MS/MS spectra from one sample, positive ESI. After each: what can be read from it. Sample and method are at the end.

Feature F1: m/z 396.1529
- 99.030,1
- 138.053,12 C5H9NNaO2+
- 152.032,1
- 253.095,1 C13H14N2NaO2+
- 281.090,5 C14H14N2NaO3+
- 299.100,23 C14H16N2NaO4+ loss of C5H7NO
- 378.269,1
- 396.153,100 C19H23N3NaO5+ precursor
Interpretation: Likely formula C19H23N3O5 ([M+Na]+, ion C19H23N3NaO5+). Estimated probability 0.98. RT = 8.3 min CE 32.
Ranked candidates for C19H23N3O5 [M+Na]+: O=C1CCC(C(=O)NC(Cc2ccccc2)C(=O)N2CCCC2C(=O)O)N1: 0.48; CC(C)CC(C(=O)N1CCCC1C(=O)O)n1c(O)nc2ccccc2c1=O: 0.05; something else: 0.47

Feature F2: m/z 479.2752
- 81.070,5 C6H9+
- 84.045,10 C4H6NO+
- 93.070,4 C7H9+
- 114.055,3 C5H8NO2+
- 119.085,5 C9H11+
- 130.050,10 C5H8NO3+
- 136.040,6 C7H6NO2+
- 145.101,5 C11H13+
- 147.078,5
- 153.066,3 C7H9N2O2+
- 154.050,6 C7H8NO3+
- 156.066,9 C7H10NO3+
- 157.061,10 C6H9N2O3+
- 159.117,4 C12H15+
- 171.078,6
- 173.093,11 C7H13N2O3+
- 182.045,18 C8H8NO4+
- 185.133,3 C14H17+
- 199.072,8 C8H11N2O4+
- 201.126,4
- 261.182,3 C12H25N2O4+
- 279.175,4
- 297.186,7 C20H25O2+
- 315.194,4
- 350.232,4 C20H32NO4+
- 443.251,4
- 461.266,19 C25H37N2O6+ loss of H2O
- 479.275,100 C25H39N2O7+ precursor
Interpretation: Best ion formula, uncertain: C25H39N2O7+. Estimated probability 0.63. RT = 8.3 min CE 32.

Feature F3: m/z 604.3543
- 56.050,16
- 70.066,30
- 72.081,22
- 74.060,28
- 84.044,57
- 84.081,27
- 86.096,100
- 87.044,12 C4H7O2+
- 87.100,12
- 89.060,26 C4H9O2+
- 99.043,8
- 101.071,11
- 110.072,93
- 111.044,10 C6H7O2+
- 111.075,10
- 120.081,37
- 129.102,36
- 130.049,16
- 133.086,22 C6H13O3+
- 136.077,28
- 147.077,17
- 587.327,12 C26H51O14+ loss of NH3
Interpretation: Ion formula C26H54NO14+; adduct and structure open. This ion alone may not settle the call. Estimated probability 0.95. RT = 8.3 min CE 32.

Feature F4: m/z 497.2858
- 70.029,6 C3H4NO+
- 72.081,15 C4H10N+
- 81.070,13 C6H9+
- 84.045,17 C4H6NO+
- 84.080,15 C5H10N+
- 86.097,43 C5H12N+
- 88.040,12 C3H6NO2+
- 91.054,9 C7H7+
- 105.070,9 C8H9+
- 110.071,40
- 119.087,11 C9H11+
- 129.104,18
- 130.051,8 C5H8NO3+
- 143.086,7 C11H11+
- 145.101,8 C11H13+
- 156.069,9
- 173.057,10
- 173.092,14 C7H13N2O3+
- 182.046,23
- 183.115,9
- 187.111,7
- 200.056,9 C8H10NO5+
- 201.124,39 C9H17N2O3+
- 461.268,12
- 462.242,13
- 479.275,100 C25H39N2O7+ loss of H2O
- 480.262,38
Interpretation: Ion formula C25H41N2O8+; adduct and structure open. This ion alone may not settle the call. Estimated probability 0.91. RT = 8.3 min CE 32.

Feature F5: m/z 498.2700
- 81.070,6 C6H9+
- 84.045,6 C4H6NO+
- 84.081,8 C5H10N+
- 86.096,12 C5H12N+
- 91.055,5 C7H7+
- 105.070,4 C8H9+
- 110.071,5
- 119.086,8 C9H11+
- 120.081,5 C8H10N+
- 129.102,10
- 131.086,5 C10H11+
- 133.101,6 C10H13+
- 136.040,6 C7H6NO2+
- 145.102,7 C11H13+
- 154.050,8 C7H8NO3+
- 159.117,6 C12H15+
- 174.076,6 C7H12NO4+
- 182.045,21 C8H8NO4+
- 185.132,5 C14H17+
- 200.056,26 C8H10NO5+
- 201.125,10
- 207.113,8
- 225.164,7 C17H21+
- 243.175,4 C17H23O+
- 261.187,7
- 444.240,6 C25H34NO6+ loss of 3 H2O
- 462.249,20 C25H36NO7+ loss of 2 H2O
- 480.260,100 C25H38NO8+ loss of H2O
Interpretation: Ion formula C25H40NO9+; adduct and structure open. Estimated probability 0.93. RT = 8.3 min CE 32.

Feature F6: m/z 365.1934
- 218.866,1
- 303.200,3
- 321.204,1 C17H30NaO4+ loss of CO2
- 329.172,3
- 333.076,2
- 336.930,1
- 347.183,18 C18H28NaO5+ loss of H2O
- 365.194,100 C18H30NaO6+ precursor
Interpretation: Likely formula C18H30O6 ([M+Na]+, ion C18H30NaO6+). Estimated probability 0.96. RT = 8.3 min CE 32.
Ranked candidates for C18H30O6 [M+Na]+: 2,3-Dinor-6-keto-prostaglandin F1 a, CCCCCC(O)C=CC1C(O)CC(O)C1CC(=O)CCC(=O)O: 0.11; something else: 0.89

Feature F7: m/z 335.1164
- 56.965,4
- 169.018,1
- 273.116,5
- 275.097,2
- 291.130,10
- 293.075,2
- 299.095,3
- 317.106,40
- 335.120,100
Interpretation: Not annotated. RT = 8.3 min CE 32.

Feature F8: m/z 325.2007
- 81.070,23 C6H9+
- 85.065,32 C5H9O+
- 91.054,18 C7H7+
- 93.070,21 C7H9+
- 95.085,25 C7H11+
- 105.070,24 C8H9+
- 111.080,18 C7H11O+
- 117.070,26 C9H9+
- 119.086,20 C9H11+
- 129.070,32 C10H9+
- 131.086,50 C10H11+
- 143.086,35 C11H11+
- 145.101,42 C11H13+
- 147.081,20 C10H11O+
- 155.086,22 C12H11+
- 169.101,35 C13H13+
- 171.115,34
- 183.117,23
- 185.133,23
- 211.149,39 C16H19+
- 225.163,34 C17H21+
- 229.159,19 C16H21O+ loss of C2H8O4
- 231.137,34 C15H19O2+ loss of C3H10O3
- 243.174,27 C17H23O+ loss of CH6O4
- 253.159,26 C18H21O+ loss of H8O4
- 271.169,100 C18H23O2+ loss of 3 H2O
- 289.179,60 C18H25O3+ loss of 2 H2O
- 307.190,20 C18H27O4+ loss of H2O
Interpretation: Ion formula C18H29O5+; adduct and structure open. Estimated probability 0.99. RT = 8.3 min CE 32.

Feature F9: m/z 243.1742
- 81.070,3 C6H9+
- 91.054,3 C7H7+
- 93.070,3 C7H9+
- 95.085,3 C7H11+
- 105.070,3 C8H9+
- 117.070,17 C9H9+
- 119.086,3 C9H11+
- 129.069,5 C10H9+
- 131.086,13 C10H11+
- 133.101,4 C10H13+
- 141.070,4 C11H9+
- 143.086,15 C11H11+
- 145.101,16 C11H13+ loss of C6H10O
- 147.081,2 C10H11O+ loss of C7H12
- 155.086,6 C12H11+ loss of C5H12O
- 157.101,6 C12H13+ loss of C5H10O
- 159.118,5 C12H15+ loss of C5H8O
- 161.096,4 C11H13O+ loss of C6H10
- 169.101,14 C13H13+ loss of C4H10O
- 183.117,13 C14H15+ loss of C3H8O
- 184.912,2
- 185.133,32 C14H17+ loss of C3H6O
- 187.113,5 C13H15O+ loss of C4H8
- 197.134,5
- 199.149,3 C15H19+ loss of C2H4O
- 201.127,3 C14H17O+ loss of C3H6
- 225.165,24 C17H21+ loss of H2O
- 243.176,100 C17H23O+ precursor
Interpretation: Ion formula C17H23O+; adduct and structure open. Estimated probability 1.00. RT = 8.4 min CE 32.

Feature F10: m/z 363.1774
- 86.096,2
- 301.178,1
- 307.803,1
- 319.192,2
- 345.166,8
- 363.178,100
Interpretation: No confident match or formula. RT = 8.5 min CE 32.

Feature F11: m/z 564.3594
- 70.065,6
- 72.081,18
- 83.060,5
- 84.044,45
- 84.081,5
- 86.097,35
- 87.044,12 C4H7O2+
- 89.060,100 C4H9O2+
- 102.055,16
- 110.071,85
- 129.066,21
- 129.102,5
- 133.086,84 C6H13O3+
- 133.107,6
- 136.076,5
- 147.077,6
- 156.077,5
- 177.112,34 C8H17O4+
- 201.124,5
- 212.102,8
- 221.100,6
- 223.080,7
- 223.154,6 C10H23O5+
- 240.099,12 C12H16O5+•
- 269.160,8 C11H25O7+
- 381.159,6
- 547.334,18 C24H51O13+ loss of NH3
- 558.914,7
Interpretation: Ion formula C24H54NO13+; adduct and structure open. Estimated probability 0.98. RT = 8.5 min CE 32.

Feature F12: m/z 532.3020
- 69.070,3
- 79.054,5 C6H7+
- 81.070,4 C6H9+
- 83.060,4 C4H7N2+
- 84.044,4
- 86.096,3
- 91.055,5 C7H7+
- 93.070,8 C7H9+
- 105.070,7 C8H9+
- 110.071,44 C5H8N3+
- 112.087,3
- 117.069,4
- 119.086,4
- 129.102,3
- 131.085,4 C10H11+
- 133.065,4
- 133.101,3
- 135.081,3
- 136.087,6 C7H10N3+
- 143.085,3
- 156.077,38 C6H10N3O2+
- 182.091,5
- 450.277,4
- 468.286,21 C27H38N3O4+ loss of CH2O2 + H2O
- 496.280,3
- 514.291,100 C28H40N3O6+ loss of H2O
- 514.466,4
- 532.302,95 C28H42N3O7+ precursor
Interpretation: Likely formula C28H41N3O7 ([M+H]+, ion C28H42N3O7+). Estimated probability 0.93. RT = 8.5 min CE 32.
Ranked candidates for C28H41N3O7 [M+H]+: CCC=CCC(O)C=CC1OC(C(O)CC=CCC=CCCC(=O)NC(Cc2cnc[nH]2)C(=O)O)CC1O (in silico): 0.13; something else: 0.87

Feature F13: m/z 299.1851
- 67.054,12 C5H7+
- 69.070,20 C5H9+
- 81.070,17 C6H9+
- 83.049,11 C5H7O+
- 93.071,11 C7H9+
- 95.049,19 C6H7O+
- 95.086,10 C7H11+
- 97.065,15 C6H9O+
- 107.049,10 C7H7O+
- 111.044,21 C6H7O2+
- 113.060,14 C6H9O2+
- 123.044,12 C7H7O2+
- 133.101,10 C10H13+
- 139.112,12 C9H15O+
- 141.055,11 C7H9O3+
- 147.081,13 C10H11O+
- 151.112,14 C10H15O+
- 165.127,44 C11H17O+
- 217.160,21
- 235.169,100 C15H23O2+ loss of CH2O2 + H2O
- 235.218,11
- 245.156,23
- 263.168,37
- 281.051,37
- 281.180,12
- 283.038,31
- 285.028,27
- 285.865,12
Interpretation: Ion formula C16H27O5+; adduct and structure open. Estimated probability 0.99. RT = 8.5 min CE 32.

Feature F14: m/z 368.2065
- 71.086,2 C5H11+
- 99.080,2 C6H11O+
- 146.097,1 C10H12N+
- 148.076,3 C9H10NO+
- 162.092,3 C10H12NO+
- 166.085,1
- 169.066,1
- 176.071,2 C10H10NO2+
- 178.087,1 C10H12NO2+
- 180.102,3 C10H14NO2+
- 190.086,8 C11H12NO2+
- 194.082,3
- 218.082,3
- 236.095,3
- 244.169,1
- 254.104,1
- 262.179,1
- 263.162,1
- 276.196,1 C17H26NO2+ loss of C2H4O4
- 286.179,2 C18H24NO2+ loss of CH6O4
- 288.198,3
- 302.174,2
- 304.191,14 C18H26NO3+ loss of CH2O2 + H2O
- 314.177,3
- 322.202,3 C18H28NO4+ loss of CH2O2
- 332.185,11 C19H26NO4+ loss of 2 H2O
- 350.196,23 C19H28NO5+ loss of H2O
- 368.208,100 C19H30NO6+ precursor
Interpretation: Ion formula C19H30NO6+; adduct and structure open. Estimated probability 1.00. RT = 8.5 min CE 32.

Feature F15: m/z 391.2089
- 89.060,2 C4H9O2+
- 149.024,6 C8H5O3+
- 167.034,1 C8H7O4+
- 329.210,11 C19H30NaO3+ loss of CH2O3
- 373.198,9 C20H30NaO5+ loss of H2O
- 391.208,100 C20H32NaO6+ precursor
Interpretation: Likely formula C20H32O6 ([M+Na]+, ion C20H32NaO6+). Estimated probability 0.96. RT = 8.6 min CE 32.

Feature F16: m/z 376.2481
- 94.054,1
- 120.081,2 C8H10N+
- 124.075,1 C7H10NO+
- 125.084,3
- 126.091,1
- 134.096,1 C9H12N+
- 138.091,1 C8H12NO+
- 139.099,1
- 147.103,1
- 150.091,1 C9H12NO+
- 151.099,7 C9H13NO+•
- 152.107,1 C9H14NO+
- 162.092,2 C10H12NO+
- 163.100,2 C10H13NO+•
- 164.107,15 C10H14NO+
- 176.107,5 C11H14NO+
- 177.115,3
- 178.123,2 C11H16NO+
- 190.123,4 C12H16NO+
- 191.131,3 C12H17NO+•
- 192.136,1
- 204.138,2 C13H18NO+
- 206.154,2 C13H20NO+
- 218.155,1 C14H20NO+
- 249.173,8 C15H23NO2+•
- 250.181,2 C15H24NO2+
- 358.239,1 C22H32NO3+ loss of H2O
- 376.249,100 C22H34NO4+ precursor
Interpretation: Likely formula C22H33NO4 ([M+H]+, ion C22H34NO4+). Estimated probability 0.75. RT = 8.6 min CE 32.

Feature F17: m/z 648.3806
- 70.065,24
- 72.081,26
- 84.044,36
- 84.081,22
- 86.097,100
- 89.060,19 C4H9O2+
- 110.072,81
- 113.909,14
- 120.081,26
- 129.103,28
- 136.076,31
- 334.079,16
Interpretation: Ion formula C28H58NO15+; adduct and structure open. This ion alone may not settle the call. Estimated probability 0.92. RT = 8.6 min CE 32.

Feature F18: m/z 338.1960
- 71.086,2
- 99.081,2 C6H11O+
- 105.070,2
- 106.066,2
- 132.081,8 C9H10N+
- 147.082,1
- 148.077,1
- 160.075,8 C10H10NO+
- 164.071,8 C9H10NO2+
- 176.108,1
- 178.087,2
- 206.081,11 C11H12NO3+
- 220.172,1
- 224.092,1
- 228.176,2
- 246.185,15 C16H24NO+ loss of C2H4O4
- 256.174,1
- 274.180,6 C17H24NO2+ loss of CH2O2 + H2O
- 278.177,2
- 292.193,2
- 302.176,10 C18H24NO3+ loss of 2 H2O
- 320.098,1
- 320.186,48 C18H26NO4+ loss of H2O
- 338.198,100 C18H28NO5+ precursor
Interpretation: Likely formula C18H27NO5 ([M+H]+, ion C18H28NO5+). Estimated probability 0.73. RT = 8.6 min CE 32.

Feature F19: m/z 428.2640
- 82.029,13 C4H4NO+
- 95.085,13 C7H11+
- 128.035,61 C5H6NO3+
- 263.196,13
- 302.777,16
- 317.217,17
- 346.238,19 C21H32NO3+ loss of CH6O4
- 392.236,24
- 410.255,100 C22H36NO6+ loss of H2O
Interpretation: Ion formula C22H38NO7+; adduct and structure open. Estimated probability 0.98. RT = 8.6 min CE 32.

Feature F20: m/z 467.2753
- 51.916,4
- 81.070,6 C6H9+
- 87.056,9 C3H7N2O+
- 93.070,6 C7H9+
- 95.085,7 C7H11+
- 96.045,4 C5H6NO+
- 105.070,4 C8H9+
- 107.086,7 C8H11+
- 121.101,7 C9H13+
- 133.061,12 C4H9N2O3+
- 133.101,4 C10H13+
- 135.117,8 C10H15+
- 139.051,7 C6H7N2O2+
- 147.117,4 C11H15+
- 157.061,6 C6H9N2O3+
- 159.076,16 C6H11N2O3+
- 168.029,4 C7H6NO4+
- 185.056,21 C7H9N2O4+
- 263.201,8 C17H27O2+
- 273.188,4
- 308.938,4
- 316.227,5 C20H30NO2+
- 334.241,5 C23H30N2+•
- 368.222,10 C23H30NO3+ loss of CH9NO4
- 386.231,17 C20H34O7+•
- 404.243,7 C23H34NO5+ loss of CH5NO2
- 449.266,25 C24H37N2O6+ loss of H2O
- 467.277,100 C24H39N2O7+ precursor
Interpretation: Best ion formula, uncertain: C24H39N2O7+. Estimated probability 0.76. RT = 8.6 min CE 32.

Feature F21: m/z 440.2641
- 70.029,7 C3H4NO+
- 79.055,5 C6H7+
- 81.070,6 C6H9+
- 88.039,5 C3H6NO2+
- 93.070,8 C7H9+
- 95.086,5 C7H11+
- 107.085,4 C8H11+
- 112.039,15 C5H6NO2+
- 116.034,63 C4H6NO3+
- 119.086,4 C9H11+
- 121.101,8 C9H13+
- 132.066,8 C5H10NO3+
- 133.102,4 C10H13+
- 135.116,6 C10H15+
- 145.101,5 C11H13+
- 147.117,5 C11H15+
- 158.045,45 C6H8NO4+
- 187.147,4
- 245.190,4 C17H25O+
- 263.201,10 C17H27O2+
- 273.186,5 C18H25O2+
- 358.237,6 C22H32NO3+ loss of CH6O4
- 376.246,6
- 394.259,4 C22H36NO5+ loss of CH2O2
- 404.243,7 C23H34NO5+ loss of 2 H2O
- 422.255,19 C23H36NO6+ loss of H2O
- 423.148,7
- 440.266,100 C23H38NO7+ precursor
Interpretation: Best ion formula, uncertain: C23H38NO7+. Estimated probability 0.86. RT = 8.6 min CE 32.

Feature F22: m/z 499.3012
- 81.070,4 C6H9+
- 84.045,7 C4H6NO+
- 93.070,4 C7H9+
- 95.086,4 C7H11+
- 107.085,5 C8H11+
- 121.102,5 C9H13+
- 130.050,9 C5H8NO3+
- 133.102,3
- 135.117,5 C10H15+
- 145.102,4
- 147.078,4
- 147.117,4
- 154.051,3
- 156.065,10 C7H10NO3+
- 157.060,6
- 171.118,4
- 173.092,10 C7H13N2O3+
- 182.045,11 C8H8NO4+
- 199.071,6 C8H11N2O4+
- 263.201,5 C17H27O2+
- 299.199,10
- 317.214,3
- 334.233,5
- 352.246,6
- 382.239,4 C24H32NO3+
- 400.248,6 C24H34NO4+ loss of CH9NO4
- 463.280,6 C25H39N2O6+ loss of 2 H2O
- 481.291,100 C25H41N2O7+ loss of H2O
Interpretation: Likely formula C25H42N2O8 ([M+H]+, ion C25H43N2O8+). Estimated probability 0.92. RT = 8.6 min CE 32.

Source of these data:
Instrument: Thermo Q Exactive HF-X Orbitrap
Sample: run type: pooled QC; material: Seminal plasma; chromatography: Reversed phase; Acquity UPLC HSS T3 C18 (100 x 2.1mm, 1.8um)
Project: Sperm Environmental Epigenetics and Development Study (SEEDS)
